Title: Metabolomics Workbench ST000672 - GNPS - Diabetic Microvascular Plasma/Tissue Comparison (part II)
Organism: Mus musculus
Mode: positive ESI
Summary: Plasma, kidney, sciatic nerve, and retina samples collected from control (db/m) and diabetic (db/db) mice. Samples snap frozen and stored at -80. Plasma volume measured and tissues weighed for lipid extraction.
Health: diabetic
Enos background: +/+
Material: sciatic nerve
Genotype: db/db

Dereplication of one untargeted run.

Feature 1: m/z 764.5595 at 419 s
strong (>30%): 623.537 387.289 [C25H39O3+] 378.276 [C19H41NO4P+] 184.073 [C5H15NO4P+]
medium (5-30%): 510.300 [C27H45NO6P+] 401.302 186.078 [C8H12NO4+] 185.076
weak (<5%): 746.549 [C44H77NO6P+ loss of H2O] 603.535 389.305 [C25H41O3+] 361.275 293.285 280.300 187.080
Assignment: Ion formula C44H79NO7P+; adduct and structure open. Likely class: Glycerophospholipids.

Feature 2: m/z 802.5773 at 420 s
strong (>30%): 802.574 [C47H81NO7P+ (precursor)]
medium (5-30%): 661.554 640.623 413.304 390.276 [C20H41NO4P+]
weak (<5%): 800.014 785.633 784.650 784.573 767.622 744.582 744.540 715.547 622.610 [C44H78O+•] 605.550 604.598 603.531 587.558 536.320 416.294 415.322 [C27H43O3+] 388.260 [C20H39NO4P+] 387.289 [C25H39O3+] 339.286 292.299 184.073 [C5H15NO4P+]
Assignment: Ion formula C47H81NO7P+; adduct and structure open. Likely class: Glycerophospholipids.

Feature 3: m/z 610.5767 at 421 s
strong (>30%): 610.576 [C38H76NO4+ (precursor)] 592.564 [C38H74NO3+ loss of H2O]
medium (5-30%): 593.506 575.493 574.551 562.553 [C37H72NO2+ loss of CH4O2] 339.283 338.275 337.274 313.267 312.262 282.282 264.269 [C18H34N+] 252.268 [C17H34N+]
weak (<5%): 311.257 [C19H35O3+] 247.244
Assignment: C38H76NO4+; most likely C38H75NO4 as [M+H]+. No structure assigned.

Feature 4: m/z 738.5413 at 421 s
strong (>30%): 738.544 [C42H77NO7P+ (precursor)] 361.273 [C23H37O3+]
medium (5-30%): 597.525 [C40H69O3+] 378.276 [C19H41NO4P+]
weak (<5%): 720.561 720.525 484.282 [C25H43NO6P+] 452.318 347.259 293.283 280.299 [C19H38N+] 269.226 203.182 131.086 129.055
Assignment: C42H77NO7P+; most likely C42H76NO7P as [M+H]+. No structure assigned. Likely class: Glycerophospholipids.

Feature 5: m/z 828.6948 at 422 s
strong (>30%): 810.680 [C48H92NO8+ loss of H2O] 666.639 [C42H84NO4+] 648.626 [C42H82NO3+]
medium (5-30%): 630.618 [C42H80NO2+] 612.606 604.538 264.268 [C18H34N+]
weak (<5%): 811.664 793.645 770.593 768.532 600.603 184.073
Assignment: C48H94NO9+; most likely C48H93NO9 as [M+H]+. No structure assigned. Likely class: Sphingolipids.

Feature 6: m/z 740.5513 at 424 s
strong (>30%): 740.555 [C42H79NO7P+ (precursor)]
medium (5-30%): 599.537 [C40H71O3+] 402.275 [C21H41NO4P+] 339.291 [C21H39O3+]
weak (<5%): 738.234 722.564 697.462 681.494 681.460 625.518 625.491 599.482 578.583 462.303 416.292 [C22H43NO4P+] 404.288 390.270 388.254 379.275 365.307 [C23H41O3+] 363.281 362.281 [C19H41NO3P+] 353.307 [C22H41O3+] 351.289 [C22H39O3+] 337.278 325.271 313.274 265.256
Assignment: Tentative composition C42H79NO7P+.

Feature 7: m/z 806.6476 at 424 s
strong (>30%): 806.648 [C48H88NO8+ (precursor)] 788.641 [C48H86NO7+ loss of H2O] 626.588 [C42H76NO2+]
medium (5-30%): 644.599 [C42H78NO3+] 608.578 [C42H74NO+] 264.270 [C18H34N+] 262.254 [C18H32N+]
weak (<5%): 665.549 610.592 184.074
Assignment: C48H88NO8+; most likely C48H87NO8 as [M+H]+. No structure assigned. Likely class: Sphingolipids.

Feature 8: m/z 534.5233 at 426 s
strong (>30%): 534.525 [C35H68NO2+ (precursor)] 264.269 [C18H34N+]
medium (5-30%): 516.514 [C35H66NO+ loss of H2O] 282.279 [C18H36NO+] 252.269 [C17H34N+]
weak (<5%): 504.516 [C34H66NO+ loss of CH2O] 270.281
Assignment: Cer 18:1;O2/17:0, C35H69NO3, [M+H-H2O]+; ceramide by its class-specific fragments.
